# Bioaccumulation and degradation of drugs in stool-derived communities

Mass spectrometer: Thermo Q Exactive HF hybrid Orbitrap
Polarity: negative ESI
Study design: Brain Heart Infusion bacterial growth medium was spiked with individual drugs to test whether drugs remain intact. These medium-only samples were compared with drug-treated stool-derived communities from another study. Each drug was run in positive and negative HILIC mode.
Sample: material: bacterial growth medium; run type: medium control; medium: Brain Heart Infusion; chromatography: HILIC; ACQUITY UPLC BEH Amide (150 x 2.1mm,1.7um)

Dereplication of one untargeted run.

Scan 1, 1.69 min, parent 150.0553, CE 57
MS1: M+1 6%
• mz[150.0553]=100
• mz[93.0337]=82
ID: Ion formula C8H8NO2-; adduct and structure open.
Peaks:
  150.0553 = C8H8NO2- precursor
  93.0337 = C6H5O-

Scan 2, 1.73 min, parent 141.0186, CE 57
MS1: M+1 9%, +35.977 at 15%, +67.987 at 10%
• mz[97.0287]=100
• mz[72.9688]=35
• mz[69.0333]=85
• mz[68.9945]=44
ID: C6H5O4-; most likely C6H6O4 as [M-H]-. No structure assigned.
Peaks:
  97.0287 = C5H5O2-
  69.0333 = C4H5O-
Structure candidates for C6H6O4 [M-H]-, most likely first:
  cis,cis-muconic acid, O=C(O)C=CC=CC(=O)O 0.38
  4-hydroxymuconic semialdehyde, O=CC=C(O)C=CC(=O)O 0.11
  2-[(E)-2-hydroxyethenyl]-4-oxobut-2-enoic acid, O=CC=C(C=CO)C(=O)O 0.07
  something else 0.44

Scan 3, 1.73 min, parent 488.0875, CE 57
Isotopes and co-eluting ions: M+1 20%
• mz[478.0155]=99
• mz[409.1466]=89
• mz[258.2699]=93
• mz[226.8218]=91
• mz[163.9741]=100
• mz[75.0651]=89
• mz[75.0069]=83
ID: No annotation.

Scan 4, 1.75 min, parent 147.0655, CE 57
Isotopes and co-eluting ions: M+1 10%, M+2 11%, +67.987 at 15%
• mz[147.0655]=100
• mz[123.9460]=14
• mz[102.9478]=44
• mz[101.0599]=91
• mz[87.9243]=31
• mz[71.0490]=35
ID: Ion formula C6H11O4-; adduct and structure open.
Peaks:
  147.0655 = C6H11O4- precursor
  101.0599 = C5H9O2-
  71.0490 = C4H7O-

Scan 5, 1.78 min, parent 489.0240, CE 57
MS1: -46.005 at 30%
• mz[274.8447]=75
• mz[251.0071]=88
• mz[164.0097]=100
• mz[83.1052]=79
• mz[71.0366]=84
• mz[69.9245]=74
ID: No annotation.

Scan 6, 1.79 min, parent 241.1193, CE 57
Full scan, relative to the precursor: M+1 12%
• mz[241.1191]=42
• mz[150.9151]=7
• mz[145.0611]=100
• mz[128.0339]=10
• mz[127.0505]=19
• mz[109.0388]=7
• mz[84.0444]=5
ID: C11H17N2O4-; most likely C11H18N2O4 as [M-H]-. No structure assigned. Likely class: Carboxylic acids and derivatives.
Peaks:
  241.1191 = C11H17N2O4- precursor
  145.0611 = C5H9N2O3-
  128.0339 = C5H6NO3-
  127.0505 = C5H7N2O2-
  109.0388 = C5H5N2O-
  84.0444 = C4H6NO-
Structure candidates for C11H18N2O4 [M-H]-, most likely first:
  CCC=CCC(=O)NC(CCC(N)=O)C(=O)O (in silico) 0.12
  something else 0.88

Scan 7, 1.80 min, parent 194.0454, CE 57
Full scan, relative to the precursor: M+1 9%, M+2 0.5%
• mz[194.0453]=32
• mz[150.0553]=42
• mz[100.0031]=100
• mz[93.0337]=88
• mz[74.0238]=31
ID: [M-H]-, C9H9NO4, O=C(O)CNC(=O)c1ccc(O)cc1, 4-Hydroxyhippuric acid [level 2]. Compound class: Benzene and substituted derivatives.
Peaks:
  194.0453 = C9H8NO4- precursor
  150.0553 = C8H8NO2-
  100.0031 = C3H2NO3-
  93.0337 = C6H5O-
  74.0238 = C2H4NO2- glycinate

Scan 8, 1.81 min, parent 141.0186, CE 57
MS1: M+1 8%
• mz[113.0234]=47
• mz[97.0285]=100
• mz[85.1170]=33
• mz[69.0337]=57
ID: C6H5O4-; most likely C6H6O4 as [M-H]-. No structure assigned.
Peaks:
  113.0234 = C5H5O3-
  97.0285 = C5H5O2-
  69.0337 = C4H5O-
Structure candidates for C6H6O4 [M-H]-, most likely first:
  cis,cis-muconic acid, O=C(O)C=CC=CC(=O)O 0.44
  4-methylidenepent-2-enedioic acid, C=C(C=CC(=O)O)C(=O)O 0.09
  something else 0.47

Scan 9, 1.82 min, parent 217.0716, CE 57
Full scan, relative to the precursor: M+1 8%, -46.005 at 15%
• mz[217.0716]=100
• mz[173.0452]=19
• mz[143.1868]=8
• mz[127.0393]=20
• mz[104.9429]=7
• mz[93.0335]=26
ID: Ion formula C9H13O6-; adduct and structure open.
Peaks:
  217.0716 = C9H13O6- precursor
  173.0452 = C7H9O5-
  127.0393 = C6H7O3-
  93.0335 = C6H5O-

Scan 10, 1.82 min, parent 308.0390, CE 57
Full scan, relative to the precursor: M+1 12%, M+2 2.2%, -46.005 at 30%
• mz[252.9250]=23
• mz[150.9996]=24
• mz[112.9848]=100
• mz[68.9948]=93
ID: Ion formula C11H9F3NO6-; adduct and structure open. Likely class: Carboxylic acids and derivatives. Another ion of the same compound would help confirm this.
Peaks:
  112.9848 = C2F3O2-
  68.9948 = CF3-

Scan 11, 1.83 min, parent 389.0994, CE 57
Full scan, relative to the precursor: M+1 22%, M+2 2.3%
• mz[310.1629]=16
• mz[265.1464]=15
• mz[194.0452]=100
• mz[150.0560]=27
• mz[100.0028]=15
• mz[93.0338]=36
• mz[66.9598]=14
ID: Ion formula C18H17N2O8-; adduct and structure open.
Peaks:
  194.0452 = C9H8NO4-
  150.0560 = C8H8NO2-
  100.0028 = C3H2NO3-
  93.0338 = C6H5O-

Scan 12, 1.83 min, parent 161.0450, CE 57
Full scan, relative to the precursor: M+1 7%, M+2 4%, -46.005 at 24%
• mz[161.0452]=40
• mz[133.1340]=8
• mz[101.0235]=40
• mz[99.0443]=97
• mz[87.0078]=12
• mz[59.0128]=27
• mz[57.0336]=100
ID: Ion formula C6H9O5-; adduct and structure open. Likely class: Fatty Acyls.
Peaks:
  161.0452 = C6H9O5- precursor
  101.0235 = C4H5O3-
  99.0443 = C5H7O2-
  87.0078 = C3H3O3-
  59.0128 = C2H3O2-
  57.0336 = C3H5O-

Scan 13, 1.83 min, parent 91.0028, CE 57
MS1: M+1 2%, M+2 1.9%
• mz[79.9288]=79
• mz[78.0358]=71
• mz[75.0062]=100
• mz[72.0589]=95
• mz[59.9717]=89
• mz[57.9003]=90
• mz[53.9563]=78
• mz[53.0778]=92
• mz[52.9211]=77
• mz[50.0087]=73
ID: No confident match or formula.

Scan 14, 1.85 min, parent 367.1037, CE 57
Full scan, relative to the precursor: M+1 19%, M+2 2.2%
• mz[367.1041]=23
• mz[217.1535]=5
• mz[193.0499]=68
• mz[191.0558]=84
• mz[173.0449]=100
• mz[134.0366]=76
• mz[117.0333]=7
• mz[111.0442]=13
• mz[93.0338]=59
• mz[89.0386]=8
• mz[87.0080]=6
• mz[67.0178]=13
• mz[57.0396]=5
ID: Neutral formula C17H20O9 ([M-H]-); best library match 3-O-Feruloylquinic acid, SMILES COc1cc(C=CC(=O)OC2CC(O)(C(=O)O)CC(O)C2O)ccc1O. Alternative with the same formula: 4-Feruloylquinic acid (COc1cc(C=CC(=O)OC2C(O)CC(O)(C(=O)O)CC2O)ccc1O). Belongs to Organic oxygen compounds > Organooxygen compounds.
Peaks:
  367.1041 = C17H19O9- precursor
  193.0499 = C10H9O4-
  191.0558 = C7H11O6-
  173.0449 = C7H9O5-
  117.0333 = C8H5O-
  111.0442 = C6H7O2-
  93.0338 = C6H5O-
  87.0080 = C3H3O3-
  67.0178 = C4H3O-

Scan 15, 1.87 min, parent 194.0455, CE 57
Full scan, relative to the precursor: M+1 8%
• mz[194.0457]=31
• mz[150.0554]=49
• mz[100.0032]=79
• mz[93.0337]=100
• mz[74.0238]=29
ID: Ion formula C9H8NO4-; adduct and structure open. Likely class: Carboxylic acids and derivatives.
Peaks:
  194.0457 = C9H8NO4- precursor
  150.0554 = C8H8NO2-
  100.0032 = C3H2NO3-
  93.0337 = C6H5O-
  74.0238 = C2H4NO2-

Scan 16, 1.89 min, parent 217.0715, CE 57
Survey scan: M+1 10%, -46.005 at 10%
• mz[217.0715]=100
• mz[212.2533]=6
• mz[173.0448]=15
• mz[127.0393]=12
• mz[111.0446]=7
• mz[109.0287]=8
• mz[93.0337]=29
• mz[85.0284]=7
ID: Ion formula C9H13O6-; adduct and structure open.
Peaks:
  217.0715 = C9H13O6- precursor
  173.0448 = C7H9O5-
  127.0393 = C6H7O3-
  111.0446 = C6H7O2-
  109.0287 = C6H5O2-
  93.0337 = C6H5O-
  85.0284 = C4H5O2-

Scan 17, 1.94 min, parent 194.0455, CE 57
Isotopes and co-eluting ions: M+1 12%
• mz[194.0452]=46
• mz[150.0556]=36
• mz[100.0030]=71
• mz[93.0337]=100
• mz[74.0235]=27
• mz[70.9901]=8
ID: Ion formula C9H8NO4-; adduct and structure open. Likely class: Carboxylic acids and derivatives.
Peaks:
  194.0452 = C9H8NO4- precursor
  150.0556 = C8H8NO2-
  100.0030 = C3H2NO3-
  93.0337 = C6H5O-
  74.0235 = C2H4NO2-

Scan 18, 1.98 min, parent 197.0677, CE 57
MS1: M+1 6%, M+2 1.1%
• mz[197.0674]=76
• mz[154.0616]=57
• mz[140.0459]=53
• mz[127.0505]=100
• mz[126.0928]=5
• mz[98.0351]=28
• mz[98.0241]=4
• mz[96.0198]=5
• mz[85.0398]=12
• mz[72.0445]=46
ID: C7H10N4O3, seen as [M-H]-. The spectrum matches 5-Acetylamino-6-amino-3-methyluracil, CC(=O)Nc1c(N)[nH]c(=O)n(C)c1=O (MSI level 2). Compound class: Organonitrogen compounds.
Peaks:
  197.0674 = C7H9N4O3- precursor
  154.0616 = C6H8N3O2-
  140.0459 = C5H6N3O2-
  127.0505 = C5H7N2O2-
  98.0351 = C3H4N3O-
  85.0398 = C3H5N2O-
  72.0445 = C3H6NO-

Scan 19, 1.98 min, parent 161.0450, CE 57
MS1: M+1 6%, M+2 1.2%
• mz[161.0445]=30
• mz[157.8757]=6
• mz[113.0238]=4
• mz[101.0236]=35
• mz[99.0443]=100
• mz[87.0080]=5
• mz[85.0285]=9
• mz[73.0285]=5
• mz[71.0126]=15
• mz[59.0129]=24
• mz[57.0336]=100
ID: Putatively Meglutol (C6H10O5, [M-H]-): CC(O)(CC(=O)O)CC(=O)O. Compound class: Lipids and lipid-like molecules > Fatty Acyls.
Peaks:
  161.0445 = C6H9O5- precursor
  101.0236 = C4H5O3-
  99.0443 = C5H7O2-
  73.0285 = C3H5O2-
  59.0129 = C2H3O2- acetate or sugar cross-ring ion
  57.0336 = C3H5O-

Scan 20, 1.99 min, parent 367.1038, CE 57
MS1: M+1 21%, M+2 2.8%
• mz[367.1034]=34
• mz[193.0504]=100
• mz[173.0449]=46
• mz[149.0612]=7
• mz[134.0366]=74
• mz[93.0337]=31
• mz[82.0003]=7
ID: 3-O-Feruloylquinic acid, C17H20O9, [M-H]-, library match (level 2). SMILES COc1cc(C=CC(=O)OC2CC(O)(C(=O)O)CC(O)C2O)ccc1O. Compound class: Organooxygen compounds.
Peaks:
  367.1034 = C17H19O9- precursor
  193.0504 = C10H9O4-
  173.0449 = C7H9O5-
  149.0612 = C9H9O2-
  93.0337 = C6H5O-

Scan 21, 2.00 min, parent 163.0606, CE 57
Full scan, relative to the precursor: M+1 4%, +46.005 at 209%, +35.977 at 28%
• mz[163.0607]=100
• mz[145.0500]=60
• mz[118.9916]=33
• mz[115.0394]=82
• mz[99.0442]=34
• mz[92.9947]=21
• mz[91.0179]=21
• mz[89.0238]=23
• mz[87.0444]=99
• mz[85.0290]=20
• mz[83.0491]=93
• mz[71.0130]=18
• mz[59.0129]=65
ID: Ion formula C6H11O5-; adduct and structure open.
Peaks:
  163.0607 = C6H11O5- precursor
  145.0500 = C6H9O4-
  115.0394 = C5H7O3-
  99.0442 = C5H7O2-
  89.0238 = C3H5O3-
  87.0444 = C4H7O2-
  85.0290 = C4H5O2-
  83.0491 = C5H7O-
  71.0130 = C3H3O2-
  59.0129 = C2H3O2-

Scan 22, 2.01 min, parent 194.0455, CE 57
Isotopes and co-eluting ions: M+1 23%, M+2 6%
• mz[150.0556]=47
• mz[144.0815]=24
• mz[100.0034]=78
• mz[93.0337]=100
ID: Ion formula C9H8NO4-; adduct and structure open.
Peaks:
  150.0556 = C8H8NO2-
  100.0034 = C3H2NO3-
  93.0337 = C6H5O-
